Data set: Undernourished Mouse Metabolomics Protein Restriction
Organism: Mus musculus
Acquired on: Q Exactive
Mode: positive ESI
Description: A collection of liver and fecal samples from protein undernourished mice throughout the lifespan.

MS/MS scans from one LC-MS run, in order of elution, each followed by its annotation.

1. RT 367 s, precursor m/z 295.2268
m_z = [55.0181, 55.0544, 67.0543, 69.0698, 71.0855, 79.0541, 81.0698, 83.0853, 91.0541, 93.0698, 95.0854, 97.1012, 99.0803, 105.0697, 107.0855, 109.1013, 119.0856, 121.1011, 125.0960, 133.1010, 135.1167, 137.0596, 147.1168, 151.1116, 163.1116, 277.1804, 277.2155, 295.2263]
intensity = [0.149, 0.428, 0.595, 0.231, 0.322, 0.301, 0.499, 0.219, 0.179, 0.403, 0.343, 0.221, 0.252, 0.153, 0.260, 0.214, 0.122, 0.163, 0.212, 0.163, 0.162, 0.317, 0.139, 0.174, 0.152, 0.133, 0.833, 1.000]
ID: Peaks explained: 277.2155 C18H29O2+, 81.0698 C6H9+, 67.0543 C5H7+, 55.0544 C4H7+. Ion formula C18H31O3+; adduct and structure open. (p = 1.00)

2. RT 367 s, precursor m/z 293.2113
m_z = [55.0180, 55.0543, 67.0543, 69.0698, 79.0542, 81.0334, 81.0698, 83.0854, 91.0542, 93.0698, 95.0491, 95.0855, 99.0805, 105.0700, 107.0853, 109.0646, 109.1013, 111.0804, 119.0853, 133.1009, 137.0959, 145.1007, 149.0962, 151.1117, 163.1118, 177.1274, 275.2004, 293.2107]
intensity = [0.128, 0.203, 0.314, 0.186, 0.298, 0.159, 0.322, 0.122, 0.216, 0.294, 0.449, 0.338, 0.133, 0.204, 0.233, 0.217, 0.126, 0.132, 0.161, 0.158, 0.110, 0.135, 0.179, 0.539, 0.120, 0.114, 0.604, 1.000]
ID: Peaks explained: 275.2004 C18H27O2+, 151.1117 C10H15O+, 95.0491 C6H7O+. Ion formula C18H29O3+; adduct and structure open. (p = 1.00)

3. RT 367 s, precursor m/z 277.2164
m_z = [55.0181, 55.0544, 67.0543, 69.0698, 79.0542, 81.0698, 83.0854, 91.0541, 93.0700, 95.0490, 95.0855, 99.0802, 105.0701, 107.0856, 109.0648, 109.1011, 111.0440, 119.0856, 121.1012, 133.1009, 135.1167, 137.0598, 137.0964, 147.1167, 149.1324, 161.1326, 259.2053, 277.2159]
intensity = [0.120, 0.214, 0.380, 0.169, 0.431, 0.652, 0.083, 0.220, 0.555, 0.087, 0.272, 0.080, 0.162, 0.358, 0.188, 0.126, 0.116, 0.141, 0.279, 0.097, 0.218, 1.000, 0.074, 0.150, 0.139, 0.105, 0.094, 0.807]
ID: Assigned ions: 137.0598 C8H9O2+, 107.0856 C8H11+, 93.0700 C7H9+, 81.0698 C6H9+, 79.0542 C6H7+, 67.0543 C5H7+. Ion formula C18H29O2+; adduct and structure open. Class: Fatty Acyls. (p = 1.00)

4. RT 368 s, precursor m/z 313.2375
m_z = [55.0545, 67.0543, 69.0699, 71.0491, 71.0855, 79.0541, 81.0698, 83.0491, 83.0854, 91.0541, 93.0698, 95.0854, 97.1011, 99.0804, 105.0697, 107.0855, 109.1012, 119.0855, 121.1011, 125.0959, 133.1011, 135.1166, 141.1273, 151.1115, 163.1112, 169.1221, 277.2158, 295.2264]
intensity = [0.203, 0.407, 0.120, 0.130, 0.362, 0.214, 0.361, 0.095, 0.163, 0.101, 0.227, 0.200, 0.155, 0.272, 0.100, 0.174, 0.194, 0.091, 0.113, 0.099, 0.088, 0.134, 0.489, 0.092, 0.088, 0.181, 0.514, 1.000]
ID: Assigned ions: 295.2264 C18H31O3+, 277.2158 C18H29O2+. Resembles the [M+H]+ spectrum of FA 18:3;O (m/z 295.2268); the precursor differs by +H2O. That gives C18H33O4+. Suggests water added: a hydrated form, or a less dehydrated ion of the same compound. The link is tentative.

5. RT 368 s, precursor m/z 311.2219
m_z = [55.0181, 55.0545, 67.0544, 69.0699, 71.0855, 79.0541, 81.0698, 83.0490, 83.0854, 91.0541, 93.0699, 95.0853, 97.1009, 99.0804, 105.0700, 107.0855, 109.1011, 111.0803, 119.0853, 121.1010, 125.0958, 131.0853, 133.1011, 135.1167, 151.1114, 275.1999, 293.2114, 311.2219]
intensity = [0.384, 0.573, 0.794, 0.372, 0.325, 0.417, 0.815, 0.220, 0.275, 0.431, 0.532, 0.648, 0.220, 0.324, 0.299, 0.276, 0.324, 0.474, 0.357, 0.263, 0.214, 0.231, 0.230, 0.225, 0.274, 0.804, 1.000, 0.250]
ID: Peaks explained: 293.2114 C18H29O3+, 275.1999 C18H27O2+, 81.0698 C6H9+. Ion formula C18H31O4+; adduct and structure open. (p = 1.00)

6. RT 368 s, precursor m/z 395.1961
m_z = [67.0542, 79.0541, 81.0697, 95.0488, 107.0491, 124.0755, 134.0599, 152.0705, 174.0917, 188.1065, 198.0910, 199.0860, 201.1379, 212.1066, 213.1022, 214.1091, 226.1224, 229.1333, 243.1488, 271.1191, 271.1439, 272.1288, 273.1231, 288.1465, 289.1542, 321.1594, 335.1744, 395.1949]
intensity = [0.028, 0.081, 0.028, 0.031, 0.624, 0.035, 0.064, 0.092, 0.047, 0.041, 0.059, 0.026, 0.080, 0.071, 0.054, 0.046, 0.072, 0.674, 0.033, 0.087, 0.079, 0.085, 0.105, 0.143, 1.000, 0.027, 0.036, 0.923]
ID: Fragment formulas: 289.1542 C16H21N2O3+, 229.1333 C14H17N2O+. Ion C23H27N2O4+, likely [M+H]+ of C23H26N2O4; structure open. (p = 0.91)

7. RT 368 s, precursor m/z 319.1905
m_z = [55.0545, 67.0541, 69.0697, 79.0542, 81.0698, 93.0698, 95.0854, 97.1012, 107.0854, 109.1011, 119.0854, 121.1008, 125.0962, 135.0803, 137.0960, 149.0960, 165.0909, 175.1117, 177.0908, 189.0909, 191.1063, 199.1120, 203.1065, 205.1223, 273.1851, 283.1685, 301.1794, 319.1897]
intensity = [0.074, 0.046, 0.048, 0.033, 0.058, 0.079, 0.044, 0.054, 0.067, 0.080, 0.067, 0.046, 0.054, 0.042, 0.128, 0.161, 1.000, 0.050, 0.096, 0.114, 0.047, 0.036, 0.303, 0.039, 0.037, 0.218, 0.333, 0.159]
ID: Peaks explained: 301.1794 C19H25O3+, 165.0909 C10H13O2+. Ion formula C19H27O4+; adduct and structure open. (p = 1.00)

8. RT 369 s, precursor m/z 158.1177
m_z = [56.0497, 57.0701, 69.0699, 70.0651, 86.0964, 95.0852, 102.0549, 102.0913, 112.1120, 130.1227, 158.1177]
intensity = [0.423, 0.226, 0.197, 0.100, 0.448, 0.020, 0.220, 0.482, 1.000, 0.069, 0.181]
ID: Fragments: 112.1120 C7H14N+, 102.0913 C5H12NO+. Ion C8H16NO2+, likely [M+H]+ of C8H15NO2; structure open. (p = 0.85).
Candidates for C8H15NO2 [M+H]+, with the chance of each: 13% 2-(ethenylamino)-4-methylpentanoic acid, C=CNC(CC(C)C)C(=O)O; 4% 2-methyl-4-(2-methylpropyl)-1,3-oxazolidin-5-one, CC(C)CC1NC(C)OC1=O; 83% something else

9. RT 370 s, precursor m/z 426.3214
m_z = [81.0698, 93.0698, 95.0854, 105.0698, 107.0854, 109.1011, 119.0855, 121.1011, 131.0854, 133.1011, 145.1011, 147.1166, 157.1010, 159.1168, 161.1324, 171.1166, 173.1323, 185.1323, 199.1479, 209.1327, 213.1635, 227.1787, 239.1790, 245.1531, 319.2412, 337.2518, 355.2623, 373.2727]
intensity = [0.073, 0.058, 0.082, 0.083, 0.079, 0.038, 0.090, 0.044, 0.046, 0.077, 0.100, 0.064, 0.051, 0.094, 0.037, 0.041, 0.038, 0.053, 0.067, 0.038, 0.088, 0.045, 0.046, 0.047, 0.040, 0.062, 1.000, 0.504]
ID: Main product ions: 373.2727 C24H37O3+, 355.2623 C24H35O2+. Level 2: cholic acid | C24H40O5 | [M+NH4]+ | CC(CCC(=O)O)C1CCC2C3C(O)CC4CC(O)CCC4(C)C3CC(O)C12C Regioisomers cannot be ruled out by MS2.

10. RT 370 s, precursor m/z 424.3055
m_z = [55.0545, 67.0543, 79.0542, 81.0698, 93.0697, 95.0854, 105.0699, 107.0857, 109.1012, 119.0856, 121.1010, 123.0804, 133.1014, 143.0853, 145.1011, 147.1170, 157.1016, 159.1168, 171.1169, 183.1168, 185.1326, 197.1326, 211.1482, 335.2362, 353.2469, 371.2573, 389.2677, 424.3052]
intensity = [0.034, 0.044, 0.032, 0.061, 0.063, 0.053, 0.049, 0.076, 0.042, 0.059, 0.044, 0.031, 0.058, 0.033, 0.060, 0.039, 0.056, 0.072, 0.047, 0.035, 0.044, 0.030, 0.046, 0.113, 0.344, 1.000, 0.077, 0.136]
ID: Fragments: 371.2573 C24H35O3+, 353.2469 C24H33O2+, 335.2362 C24H31O+, 107.0857 C8H11+. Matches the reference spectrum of 3-Dehydrocholic acid. Formula C24H38O5, ion [M+NH4]+, structure CC(CCC(=O)O)C1CCC2C3C(O)CC4CC(=O)CCC4(C)C3CC(O)C12C.

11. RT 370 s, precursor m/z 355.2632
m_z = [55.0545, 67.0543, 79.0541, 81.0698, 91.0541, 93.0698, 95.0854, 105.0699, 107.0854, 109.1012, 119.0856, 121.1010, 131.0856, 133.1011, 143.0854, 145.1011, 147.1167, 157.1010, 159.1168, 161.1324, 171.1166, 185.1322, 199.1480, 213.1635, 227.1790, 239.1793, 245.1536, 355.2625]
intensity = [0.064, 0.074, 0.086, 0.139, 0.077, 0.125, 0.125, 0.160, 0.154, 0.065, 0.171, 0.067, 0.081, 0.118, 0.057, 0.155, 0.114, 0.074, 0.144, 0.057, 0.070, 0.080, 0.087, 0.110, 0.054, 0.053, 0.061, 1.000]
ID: Peaks explained: 159.1168 C12H15+, 145.1011 C11H13+, 119.0856 C9H11+, 107.0854 C8H11+, 105.0699 C8H9+, 81.0698 C6H9+. Ion formula C24H35O2+; adduct and structure open. Class: Steroids and steroid derivatives. Possibly formed in the source. (p = 1.00)

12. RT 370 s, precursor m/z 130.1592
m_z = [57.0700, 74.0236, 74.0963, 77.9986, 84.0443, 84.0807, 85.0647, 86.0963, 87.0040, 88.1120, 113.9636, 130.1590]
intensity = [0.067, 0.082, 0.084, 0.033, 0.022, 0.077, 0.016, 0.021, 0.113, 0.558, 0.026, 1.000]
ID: Fragments: 88.1120 C5H14N+, 74.0963 C4H12N+, 57.0700 C4H9+. Ion formula C8H20N+; adduct and structure open. Class: Organonitrogen compounds. (p = 1.00)

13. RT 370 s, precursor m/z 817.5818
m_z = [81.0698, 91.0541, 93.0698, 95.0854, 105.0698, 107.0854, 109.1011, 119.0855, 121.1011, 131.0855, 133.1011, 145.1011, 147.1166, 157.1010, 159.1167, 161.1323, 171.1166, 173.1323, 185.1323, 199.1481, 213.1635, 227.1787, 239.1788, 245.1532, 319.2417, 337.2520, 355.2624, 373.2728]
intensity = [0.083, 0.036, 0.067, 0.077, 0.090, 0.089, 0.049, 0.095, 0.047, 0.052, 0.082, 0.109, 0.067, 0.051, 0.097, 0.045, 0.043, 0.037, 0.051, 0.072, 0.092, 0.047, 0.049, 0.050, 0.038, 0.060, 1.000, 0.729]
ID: Assigned ions: 373.2728 C24H37O3+, 355.2624 C24H35O2+. Ion formula C48H81O10+; adduct and structure open. Class: Steroids and steroid derivatives. (p = 1.00).
Candidates for C24H40O5 [2M+H]+, with the chance of each: 30% Muricholic acid, CC(CCC(=O)O)C1CCC2C3C(O)C(O)C4CC(O)CCC4(C)C3CCC12C; 3% 3a,4b,7a-trihydroxy-5b-cholanoic acid, CC(CCC(=O)O)C1CCC2C3C(O)CC4C(O)C(O)CCC4(C)C3CCC12C; 67% something else

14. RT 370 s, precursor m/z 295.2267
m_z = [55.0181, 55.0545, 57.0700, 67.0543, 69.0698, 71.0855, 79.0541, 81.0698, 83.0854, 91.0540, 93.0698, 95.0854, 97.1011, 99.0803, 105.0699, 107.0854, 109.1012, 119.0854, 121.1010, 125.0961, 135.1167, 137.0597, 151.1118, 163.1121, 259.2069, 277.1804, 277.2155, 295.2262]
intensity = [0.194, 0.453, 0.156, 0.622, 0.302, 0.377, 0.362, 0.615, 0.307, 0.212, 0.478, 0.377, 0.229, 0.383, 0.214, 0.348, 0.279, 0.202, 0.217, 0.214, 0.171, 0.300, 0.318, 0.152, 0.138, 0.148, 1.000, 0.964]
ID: Peaks explained: 277.2155 C18H29O2+, 67.0543 C5H7+. Ion formula C18H31O3+; adduct and structure open. (p = 1.00)

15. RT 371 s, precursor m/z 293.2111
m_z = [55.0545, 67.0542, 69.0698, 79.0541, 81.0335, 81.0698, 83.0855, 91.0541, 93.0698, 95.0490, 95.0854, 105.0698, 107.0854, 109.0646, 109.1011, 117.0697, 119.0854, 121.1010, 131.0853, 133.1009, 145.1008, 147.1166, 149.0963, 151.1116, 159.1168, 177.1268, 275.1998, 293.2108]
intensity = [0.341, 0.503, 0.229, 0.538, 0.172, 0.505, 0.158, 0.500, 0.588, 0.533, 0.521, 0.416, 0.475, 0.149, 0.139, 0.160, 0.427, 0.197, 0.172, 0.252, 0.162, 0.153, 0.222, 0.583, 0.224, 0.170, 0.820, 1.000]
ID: Fragments: 275.1998 C18H27O2+, 151.1116 C10H15O+, 93.0698 C7H9+. Ion formula C18H29O3+; adduct and structure open. (p = 1.00)

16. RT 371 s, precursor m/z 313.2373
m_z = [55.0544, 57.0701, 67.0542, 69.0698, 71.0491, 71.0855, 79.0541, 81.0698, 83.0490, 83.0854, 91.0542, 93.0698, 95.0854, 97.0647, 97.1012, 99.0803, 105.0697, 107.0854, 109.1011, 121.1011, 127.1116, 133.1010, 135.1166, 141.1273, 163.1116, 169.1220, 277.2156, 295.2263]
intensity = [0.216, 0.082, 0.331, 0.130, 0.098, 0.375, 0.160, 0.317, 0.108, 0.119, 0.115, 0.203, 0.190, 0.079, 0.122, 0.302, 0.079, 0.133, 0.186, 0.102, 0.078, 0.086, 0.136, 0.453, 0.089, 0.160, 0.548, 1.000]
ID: Main product ions: 295.2263 C18H31O3+, 277.2156 C18H29O2+. Level 3: related to the [M+H-H2O]+ ion of 8-hydroxy-8-(3-octyloxiran-2-yl)octanoic acid, CCCCCCCCC1OC1C(O)CCCCCCC(=O)O, with +O (+15.9949 Da). That gives C18H33O4+. Suggests an extra oxygen (hydroxylated or oxidized form). The scaffold is a hypothesis.

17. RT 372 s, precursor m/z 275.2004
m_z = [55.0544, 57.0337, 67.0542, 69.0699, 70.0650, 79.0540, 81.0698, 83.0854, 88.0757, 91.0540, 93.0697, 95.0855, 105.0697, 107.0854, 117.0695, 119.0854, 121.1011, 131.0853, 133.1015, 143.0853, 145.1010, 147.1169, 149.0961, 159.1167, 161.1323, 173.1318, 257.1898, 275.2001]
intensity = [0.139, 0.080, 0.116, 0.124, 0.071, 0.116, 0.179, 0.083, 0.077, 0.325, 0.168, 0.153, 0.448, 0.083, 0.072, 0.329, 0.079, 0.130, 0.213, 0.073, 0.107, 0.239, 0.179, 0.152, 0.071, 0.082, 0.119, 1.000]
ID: Precursor ion composition C18H27O2+; no structure assigned. Possibly an in-source product of 15.

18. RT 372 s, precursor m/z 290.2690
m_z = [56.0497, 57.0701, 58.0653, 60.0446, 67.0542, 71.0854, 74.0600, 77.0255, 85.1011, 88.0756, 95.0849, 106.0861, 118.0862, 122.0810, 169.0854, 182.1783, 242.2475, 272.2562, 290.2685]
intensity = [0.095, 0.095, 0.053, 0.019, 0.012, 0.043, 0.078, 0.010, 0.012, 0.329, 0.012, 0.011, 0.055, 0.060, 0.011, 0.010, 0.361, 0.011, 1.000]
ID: Assigned ions: 242.2475 C15H32NO+, 88.0756 C4H10NO+, 57.0701 C4H9+, 56.0497 C3H6N+. Ion C16H36NO3+, likely [M+H]+ of C16H35NO3; structure open. Class: Organonitrogen compounds. (p = 0.89).
Candidates for C16H35NO3 [M+H]+, with the chance of each: 49% N,N-bis(2-hydroxyethyl)dodecan-1-amine oxide, CCCCCCCCCCCC[N+]([O-])(CCO)CCO; 51% something else

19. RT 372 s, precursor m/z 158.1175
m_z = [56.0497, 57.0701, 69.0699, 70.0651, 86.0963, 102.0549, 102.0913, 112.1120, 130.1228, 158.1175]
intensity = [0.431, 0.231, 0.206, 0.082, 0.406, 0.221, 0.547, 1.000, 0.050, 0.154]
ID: Fragments: 112.1120 C7H14N+, 102.0913 C5H12NO+, 56.0497 C3H6N+. Ion C8H16NO2+, likely [M+H]+ of C8H15NO2; structure open. (p = 0.92)

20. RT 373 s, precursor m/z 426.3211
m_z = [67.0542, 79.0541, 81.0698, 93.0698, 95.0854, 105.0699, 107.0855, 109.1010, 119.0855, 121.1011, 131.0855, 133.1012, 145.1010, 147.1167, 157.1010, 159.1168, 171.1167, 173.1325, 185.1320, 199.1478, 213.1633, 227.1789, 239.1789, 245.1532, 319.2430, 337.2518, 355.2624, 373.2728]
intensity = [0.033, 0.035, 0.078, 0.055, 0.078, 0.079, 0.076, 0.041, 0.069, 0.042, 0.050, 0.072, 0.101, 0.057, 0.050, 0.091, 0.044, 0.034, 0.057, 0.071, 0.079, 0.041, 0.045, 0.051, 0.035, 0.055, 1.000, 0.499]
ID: Assigned ions: 373.2728 C24H37O3+, 355.2624 C24H35O2+. Level 2: cholic acid | C24H40O5 | [M+NH4]+ | CC(CCC(=O)O)C1CCC2C3C(O)CC4CC(O)CCC4(C)C3CC(O)C12C
